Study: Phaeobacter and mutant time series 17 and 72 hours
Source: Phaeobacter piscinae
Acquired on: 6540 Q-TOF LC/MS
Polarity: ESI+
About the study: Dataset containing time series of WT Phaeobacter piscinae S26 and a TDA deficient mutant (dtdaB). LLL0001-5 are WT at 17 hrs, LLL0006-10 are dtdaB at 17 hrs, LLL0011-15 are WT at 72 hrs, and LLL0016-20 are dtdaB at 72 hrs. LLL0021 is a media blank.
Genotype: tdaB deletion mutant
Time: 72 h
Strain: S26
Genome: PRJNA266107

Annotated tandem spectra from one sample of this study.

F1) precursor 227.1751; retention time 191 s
strong (>30%): 86.0965 [C5H12N+]
medium (5-30%): 69.0698 [C5H9+] 72.0450 [C3H6NO+] 98.0960 [C6H12N+] 114.0920 [C6H12NO+] 154.1589 [C10H20N+ (C2H3NO2 lost)] 182.1535 [C11H20NO+ (CH3NO lost)]
weak (<5%): 41.0386 43.0166 43.0536 [C3H7+] 57.0684 71.0863 85.0396 126.0907 181.0454 199.1818 227.1732 [precursor]
Composition C12H23N2O2+; not identified further. Likely class: Carboxylic acids and derivatives.

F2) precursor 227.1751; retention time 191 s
strong (>30%): 41.0384 [C3H5+] 43.0539 [C3H7+] 44.0496 [C2H6N+] 69.0696 [C5H9+] 72.0432 [C3H6NO+] 86.0962 [C5H12N+]
medium (5-30%): 57.0694 [C4H9+] 58.0286 [C2H4NO+] 58.0660 [C3H8N+] 69.0442 [C3H5N2+] 80.0503 [C5H6N+] 84.0797 [C5H10N+] 85.0390 [C3H5N2O+] 96.0685 97.0534 101.0223 113.0351 [C4H5N2O2+] 114.0920 [C6H12NO+]
weak (<5%): 96.0824
C12H23N2O2+; most likely C12H22N2O2 as [M+H]+. No structure assigned.
Possible structures for C12H22N2O2 [M+H]+ (probability): 0.15 Cyclo(L-leucyl-leucyl), CC(C)CC1NC(=O)C(CC(C)C)NC1=O; 0.10 Cyclo-(Leu-Ile), CCC(C)C1N=C(O)C(CC(C)C)N=C1O; 0.75 not listed

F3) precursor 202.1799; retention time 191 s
strong (>30%): 43.0535 [C3H7+] 44.0493 [C2H6N+] 57.0697 [C4H9+] 156.1738 [C10H22N+ (CH2O2 lost)]
medium (5-30%): 41.0385 [C3H5+] 58.0650 [C3H8N+] 71.0860 [C5H11+]
weak (<5%): 69.0679 91.0544 [C7H7+] 117.0368 145.0531
C11H24NO2+; most likely C11H23NO2 as [M+H]+. No structure assigned. Likely class: Carboxylic acids and derivatives.
Possible structures for C11H23NO2 [M+H]+ (probability): 0.50 CCCCCC(CC)NC(C)C(=O)O; 0.08 2-(octylamino)propanoic acid, CCCCCCCCNC(C)C(=O)O; 0.06 2-(octan-2-ylamino)propanoic acid, CCCCCCC(C)NC(C)C(=O)O; 0.36 not listed

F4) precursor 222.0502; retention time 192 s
strong (>30%): 222.0508 [precursor]
medium (5-30%): 91.0545 [C7H7+] 137.0338 [C6H5N2O2+ (C3H3NO2 lost)] 178.0611 [C8H8N3O2+ (CO2 lost)] 181.0235 [C7H5N2O4+ (C2H3N lost)]
weak (<5%): 133.0210 135.0189 176.0115
Best ion formula, uncertain: C9H8N3O4+.

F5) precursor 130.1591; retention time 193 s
strong (>30%): 43.0537 [C3H7+ (C5H13N lost)] 57.0697 [C4H9+ (C4H11N lost)] 71.0856 [C5H11+ (C3H9N lost)] 130.1592 [precursor]
medium (5-30%): 41.0382 [C3H5+ (C5H15N lost)]
Composition C8H20N+; not identified further.
